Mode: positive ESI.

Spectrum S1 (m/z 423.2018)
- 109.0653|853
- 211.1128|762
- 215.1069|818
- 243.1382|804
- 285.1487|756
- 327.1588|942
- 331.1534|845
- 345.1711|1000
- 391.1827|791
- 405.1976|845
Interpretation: Ion C22H31O8+, likely [M+H]+ of C22H30O8; structure open. Elutes at 479 s.
Fragment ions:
- 109.0653 = C7H9O+
- 211.1128 = C15H15O+
- 215.1069 = C14H15O2+
- 243.1382 = C16H19O2+
- 285.1487 = C18H21O3+
- 345.1711 = C20H25O5+ loss of C2H6O3

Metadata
Source given for the study: environmental samples
Study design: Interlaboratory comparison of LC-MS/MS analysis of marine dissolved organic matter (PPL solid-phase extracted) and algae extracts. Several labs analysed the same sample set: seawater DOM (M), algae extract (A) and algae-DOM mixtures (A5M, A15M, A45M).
This injection: material: algae extract 5% in marine DOM; method: laboratory 7; extract: PPL solid-phase extraction
Dataset: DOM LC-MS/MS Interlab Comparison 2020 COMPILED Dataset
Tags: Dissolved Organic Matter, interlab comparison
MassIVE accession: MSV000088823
